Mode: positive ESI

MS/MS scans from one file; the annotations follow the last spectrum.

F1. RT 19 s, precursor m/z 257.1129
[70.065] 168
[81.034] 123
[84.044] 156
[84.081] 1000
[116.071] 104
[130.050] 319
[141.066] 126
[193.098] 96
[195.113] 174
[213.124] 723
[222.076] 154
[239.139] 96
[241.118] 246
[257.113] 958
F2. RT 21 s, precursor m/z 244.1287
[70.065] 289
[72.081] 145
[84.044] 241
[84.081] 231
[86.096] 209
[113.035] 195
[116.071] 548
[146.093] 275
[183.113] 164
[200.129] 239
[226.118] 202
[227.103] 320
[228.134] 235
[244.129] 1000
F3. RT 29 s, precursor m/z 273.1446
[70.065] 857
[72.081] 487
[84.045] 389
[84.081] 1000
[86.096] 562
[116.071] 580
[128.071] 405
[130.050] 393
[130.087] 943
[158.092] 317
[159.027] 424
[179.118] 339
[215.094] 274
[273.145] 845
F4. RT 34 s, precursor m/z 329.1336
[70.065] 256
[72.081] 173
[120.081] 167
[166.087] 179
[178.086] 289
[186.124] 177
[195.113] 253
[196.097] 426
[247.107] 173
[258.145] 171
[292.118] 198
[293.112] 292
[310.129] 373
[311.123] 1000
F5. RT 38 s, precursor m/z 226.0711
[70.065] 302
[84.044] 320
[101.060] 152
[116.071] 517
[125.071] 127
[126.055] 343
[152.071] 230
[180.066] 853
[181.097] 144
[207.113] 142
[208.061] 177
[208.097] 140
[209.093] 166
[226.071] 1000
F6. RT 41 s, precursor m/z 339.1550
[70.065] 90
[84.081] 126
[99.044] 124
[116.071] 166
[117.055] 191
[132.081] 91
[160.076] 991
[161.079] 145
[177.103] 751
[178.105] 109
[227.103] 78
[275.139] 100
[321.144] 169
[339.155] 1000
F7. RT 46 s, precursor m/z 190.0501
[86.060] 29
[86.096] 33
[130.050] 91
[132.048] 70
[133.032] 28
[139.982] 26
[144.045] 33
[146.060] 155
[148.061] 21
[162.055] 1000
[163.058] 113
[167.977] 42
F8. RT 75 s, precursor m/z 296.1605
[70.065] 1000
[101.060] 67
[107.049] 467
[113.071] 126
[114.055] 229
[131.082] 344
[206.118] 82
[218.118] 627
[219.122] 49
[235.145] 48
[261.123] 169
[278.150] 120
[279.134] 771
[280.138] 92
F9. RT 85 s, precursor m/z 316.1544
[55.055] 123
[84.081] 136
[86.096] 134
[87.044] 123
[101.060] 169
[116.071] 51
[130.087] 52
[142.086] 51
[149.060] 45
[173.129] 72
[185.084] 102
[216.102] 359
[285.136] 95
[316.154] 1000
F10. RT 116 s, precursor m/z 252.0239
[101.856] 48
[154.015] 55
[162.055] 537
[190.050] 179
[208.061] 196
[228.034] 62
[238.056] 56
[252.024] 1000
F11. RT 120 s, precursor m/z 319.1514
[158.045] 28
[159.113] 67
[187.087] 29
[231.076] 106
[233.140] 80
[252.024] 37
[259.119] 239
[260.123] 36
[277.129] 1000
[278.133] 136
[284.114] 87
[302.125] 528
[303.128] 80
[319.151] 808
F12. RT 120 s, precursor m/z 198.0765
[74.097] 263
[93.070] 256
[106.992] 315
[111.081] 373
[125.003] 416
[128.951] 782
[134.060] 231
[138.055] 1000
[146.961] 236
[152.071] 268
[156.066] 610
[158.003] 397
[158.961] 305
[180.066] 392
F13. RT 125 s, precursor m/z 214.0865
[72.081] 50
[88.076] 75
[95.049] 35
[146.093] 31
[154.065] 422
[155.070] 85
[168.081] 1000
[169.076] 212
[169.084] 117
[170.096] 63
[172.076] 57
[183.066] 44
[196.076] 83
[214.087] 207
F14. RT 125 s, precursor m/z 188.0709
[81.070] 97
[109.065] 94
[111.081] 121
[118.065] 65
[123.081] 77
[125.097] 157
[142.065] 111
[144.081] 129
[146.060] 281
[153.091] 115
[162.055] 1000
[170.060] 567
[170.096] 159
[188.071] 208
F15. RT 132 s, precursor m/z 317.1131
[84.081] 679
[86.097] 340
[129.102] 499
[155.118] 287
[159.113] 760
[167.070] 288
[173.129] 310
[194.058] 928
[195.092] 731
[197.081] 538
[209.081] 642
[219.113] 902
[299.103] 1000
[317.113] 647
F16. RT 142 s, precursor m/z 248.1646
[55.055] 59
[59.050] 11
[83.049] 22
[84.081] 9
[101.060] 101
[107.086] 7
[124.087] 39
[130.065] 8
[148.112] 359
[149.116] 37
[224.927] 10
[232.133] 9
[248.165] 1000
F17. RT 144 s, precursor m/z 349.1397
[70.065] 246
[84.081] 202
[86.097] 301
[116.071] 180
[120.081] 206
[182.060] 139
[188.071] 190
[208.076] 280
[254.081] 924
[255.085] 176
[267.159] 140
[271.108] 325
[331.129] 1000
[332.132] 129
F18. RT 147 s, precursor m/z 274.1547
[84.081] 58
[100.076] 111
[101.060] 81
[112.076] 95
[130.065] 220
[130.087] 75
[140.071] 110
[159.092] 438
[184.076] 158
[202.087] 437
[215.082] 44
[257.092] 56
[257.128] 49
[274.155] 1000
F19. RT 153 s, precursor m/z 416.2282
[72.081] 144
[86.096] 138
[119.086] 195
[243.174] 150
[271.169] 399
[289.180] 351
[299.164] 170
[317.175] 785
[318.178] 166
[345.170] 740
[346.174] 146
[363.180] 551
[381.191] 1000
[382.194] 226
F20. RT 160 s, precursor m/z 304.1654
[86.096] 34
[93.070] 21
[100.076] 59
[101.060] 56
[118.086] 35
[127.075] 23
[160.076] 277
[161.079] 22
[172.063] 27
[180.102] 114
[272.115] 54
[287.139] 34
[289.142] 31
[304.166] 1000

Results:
F1 (257.1129): Ion formula probably C11H17N2O5+.
Chance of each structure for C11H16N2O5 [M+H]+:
O=C(O)C1CCCN1C(=O)C1CCCN1C(=O)O 0.37
something else 0.63
Peak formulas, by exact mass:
70.065 C4H8N+
81.034 C5H5O+
84.044 C4H6NO+
84.081 C5H10N+
116.071 C5H10NO2+
130.050 C5H8NO3+
141.066 C6H9N2O2+
193.098 C10H13N2O2+ (CH2O2 + H2O lost)
195.113 C10H15N2O2+ (CH2O3 lost)
213.124 C10H17N2O3+ (CO2 lost)
222.076 C11H12NO4+ (H2O + NH3 lost)
257.113 C11H17N2O5+ (precursor)
F2 (244.1287): Ion C10H18N3O4+, likely [M+H]+ of C10H17N3O4; structure open. Likely class: Carboxylic acids and derivatives.
Chance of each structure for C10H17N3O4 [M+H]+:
glutaminylproline, NC(=O)CCC(N)C(=O)N1CCCC1C(=O)O 0.33
something else 0.67
Peak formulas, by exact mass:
70.065 C4H8N+
72.081 C4H10N+
84.044 C4H6NO+
84.081 C5H10N+
86.096 C5H12N+
113.035 C4H5N2O2+
116.071 C5H10NO2+
146.093 C5H12N3O2+ (C5H6O2 lost)
183.113 C9H15N2O2+ (CH3NO2 lost)
226.118 C10H16N3O3+ (H2O lost)
227.103 C10H15N2O4+ (NH3 lost)
244.129 C10H18N3O4+ (precursor)
F3 (273.1446): Ion C12H21N2O5+, likely [M+H]+ of C12H20N2O5; structure open. Likely class: Carboxylic acids and derivatives.
Chance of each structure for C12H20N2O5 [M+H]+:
NCCCCC(NC(=O)CC=CCC(=O)O)C(=O)O (in silico) 0.17
NC(CCCCNC(=O)CC=CCC(=O)O)C(=O)O (in silico) 0.04
something else 0.79
Peak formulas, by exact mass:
70.065 C4H8N+
72.081 C4H10N+
84.045 C4H6NO+
84.081 C5H10N+
86.096 C5H12N+
116.071 C5H10NO2+
128.071 C6H10NO2+
130.050 C5H8NO3+
130.087 C6H12NO2+
179.118 C10H15N2O+ (C2H6O4 lost)
273.145 C12H21N2O5+ (precursor)
F4 (329.1336): Ion C14H21N2O7+, likely [M+H]+ of C14H20N2O7; structure open. Estimated probability 0.92.
Peak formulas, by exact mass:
70.065 C4H8N+
72.081 C4H10N+
120.081 C8H10N+
166.087 C9H12NO2+
178.086 C10H12NO2+
195.113 C10H15N2O2+
196.097 C10H14NO3+
247.107 C13H15N2O3+ (CH6O4 lost)
311.123 C14H19N2O6+ (H2O lost)
F5 (226.0711): The ion is C10H12NO5+. Likely class: Carboxylic acids and derivatives.
Peak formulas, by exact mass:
70.065 C4H8N+
84.044 C4H6NO+
101.060 C5H9O2+
126.055 C6H8NO2+
152.071 C8H10NO2+ (C2H2O3 lost)
180.066 C9H10NO3+ (CH2O2 lost)
208.061 C10H10NO4+ (H2O lost)
226.071 C10H12NO5+ (precursor)
F6 (339.1550): Ion C16H23N2O6+, likely [M+H]+ of C16H22N2O6; structure open. Likely class: Indoles and derivatives.
Peak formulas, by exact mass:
70.065 C4H8N+
84.081 C5H10N+
99.044 C5H7O2+
116.071 C5H10NO2+
117.055 C5H9O3+
132.081 C9H10N+
160.076 C10H10NO+
177.103 C10H13N2O+
227.103 C10H15N2O4+
275.139 C15H19N2O3+ (CH2O2 + H2O lost)
321.144 C16H21N2O5+ (H2O lost)
339.155 C16H23N2O6+ (precursor)
F7 (190.0501): Ion C10H8NO3+, likely [M+H]+ of C10H7NO3; structure open. Likely class: Quinolines and derivatives. Estimated probability 0.92.
Chance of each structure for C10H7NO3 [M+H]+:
Kynurenic acid, O=C(O)c1cc(=O)c2ccccc2[nH]1 0.37
8-hydroxy-2-quinolinecarboxylic acid, O=C(O)c1ccc2cccc(O)c2n1 0.05
something else 0.58
Peak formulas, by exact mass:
146.060 C9H8NO+ (CO2 lost)
162.055 C9H8NO2+ (CO lost)
F8 (296.1605): The ion is C14H22N3O4+.
Peak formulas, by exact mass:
70.065 C4H8N+
101.060 C5H9O2+
107.049 C7H7O+
113.071 C5H9N2O+
114.055 C5H8NO2+
131.082 C5H11N2O2+
206.118 C12H16NO2+ (C2H6N2O2 lost)
218.118 C13H16NO2+ (CH6N2O2 lost)
235.145 C13H19N2O2+ (CH3NO2 lost)
261.123 C14H17N2O3+ (H2O + NH3 lost)
278.150 C14H20N3O3+ (H2O lost)
279.134 C14H19N2O4+ (NH3 lost)
F9 (316.1544): The ion is C18H22NO4+.
Peak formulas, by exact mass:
55.055 C4H7+
84.081 C5H10N+
86.096 C5H12N+
87.044 C4H7O2+
101.060 C5H9O2+
116.071 C5H10NO2+
130.087 C6H12NO2+
142.086 C7H12NO2+
149.060 C9H9O2+
185.084 C12H11NO+•
216.102 C13H14NO2+
285.136 C17H19NO3+•
316.154 C18H22NO4+ (precursor)
F10 (252.0239): Not annotated.
F11 (319.1514): Ion formula probably C14H19N6O3+. Estimated probability 0.77.
Peak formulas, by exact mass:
159.113 C7H15N2O2+
231.076 C12H11N2O3+ (C2H8N4 lost)
233.140 C12H17N4O+ (C2H2N2O2 lost)
259.119 C13H15N4O2+ (CH4N2O lost)
277.129 C13H17N4O3+ (CH2N2 lost)
284.114 C14H14N5O2+ (H2O + NH3 lost)
302.125 C14H16N5O3+ (NH3 lost)
319.151 C14H19N6O3+ (precursor)
F12 (198.0765): The ion is C9H12NO4+. Estimated probability 0.97.
Peak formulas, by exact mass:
93.070 C7H9+
111.081 C7H11O+ (C2HNO3 lost)
134.060 C8H8NO+ (CH2O2 + H2O lost)
138.055 C7H8NO2+ (C2H4O2 lost)
152.071 C8H10NO2+ (CH2O2 lost)
156.066 C7H10NO3+ (C2H2O lost)
180.066 C9H10NO3+ (H2O lost)
F13 (214.0865): The ion is C13H12NO2+.
Peak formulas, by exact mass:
154.065 C11H8N+ (C2H4O2 lost)
168.081 C12H10N+ (CH2O2 lost)
170.096 C12H12N+ (CO2 lost)
172.076 C11H10NO+ (C2H2O lost)
196.076 C13H10NO+ (H2O lost)
214.087 C13H12NO2+ (precursor)
F14 (188.0709): The ion is C11H10NO2+. Possibly formed in the source. Estimated probability 1.00.
Peak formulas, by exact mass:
118.065 C8H8N+ (C3H2O2 lost)
142.065 C10H8N+ (CH2O2 lost)
144.081 C10H10N+ (CO2 lost)
146.060 C9H8NO+ (C2H2O lost)
162.055 C9H8NO2+ (C2H2 lost)
170.060 C11H8NO+ (H2O lost)
188.071 C11H10NO2+ (precursor)
F15 (317.1131): Ion formula probably C16H17N2O5+.
Peak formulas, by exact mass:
84.081 C5H10N+
167.070 C9H11O3+
194.058 C10H10O4+•
195.092 C13H11N2+
197.081 C10H13O4+
209.081 C11H13O4+
219.113 C12H15N2O2+ (C4H2O3 lost)
299.103 C16H15N2O4+ (H2O lost)
317.113 C16H17N2O5+ (precursor)
F16 (248.1646): The ion is C15H22NO2+.
Peak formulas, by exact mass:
55.055 C4H7+
83.049 C5H7O+
101.060 C5H9O2+
148.112 C10H14N+
248.165 C15H22NO2+ (precursor)
F17 (349.1397): Formula only (level 4): C17H20N2O6, [M+H]+.
Peak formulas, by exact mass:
70.065 C4H8N+
84.081 C5H10N+
86.097 C5H12N+
116.071 C5H10NO2+
120.081 C8H10N+
182.060 C12H8NO+
188.071 C11H10NO2+
208.076 C14H10NO+
254.081 C15H12NO3+ (C2H9NO3 lost)
271.108 C15H15N2O3+ (C2H6O3 lost)
331.129 C17H19N2O5+ (H2O lost)
F18 (274.1547): Level 4: C15H19N3O2 | [M+H]+.
Peak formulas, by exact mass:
84.081 C5H10N+
100.076 C5H10NO+
101.060 C5H9O2+
112.076 C6H10NO+
130.065 C9H8N+
130.087 C6H12NO2+
140.071 C7H10NO2+
159.092 C10H11N2+
184.076 C12H10NO+ (C3H10N2O lost)
202.087 C12H12NO2+ (C3H8N2 lost)
215.082 C12H11N2O2+ (C3H9N lost)
257.128 C15H17N2O2+ (NH3 lost)
274.155 C15H20N3O2+ (precursor)
F19 (416.2282): Ion C20H34NO8+, likely [M+NH4]+ of C20H30O8; structure open. Estimated probability 0.97.
Peak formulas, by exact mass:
119.086 C9H11+
243.174 C17H23O+
271.169 C18H23O2+
289.180 C18H25O3+
299.164 C19H23O3+
317.175 C19H25O4+ (CH9NO4 lost)
345.170 C20H25O5+ (H9NO3 lost)
363.180 C20H27O6+ (2 H2O + NH3 lost)
381.191 C20H29O7+ (H2O + NH3 lost)
F20 (304.1654): The ion is C16H22N3O3+. Estimated probability 0.92.
Peak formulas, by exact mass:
86.096 C5H12N+
93.070 C7H9+
100.076 C5H10NO+
101.060 C5H9O2+
118.086 C5H12NO2+
127.075 C7H11O2+
160.076 C10H10NO+
180.102 C10H14NO2+
272.115 C15H16N2O3+•
287.139 C16H19N2O3+ (NH3 lost)
289.142 C15H19N3O3+•
304.166 C16H22N3O3+ (precursor)
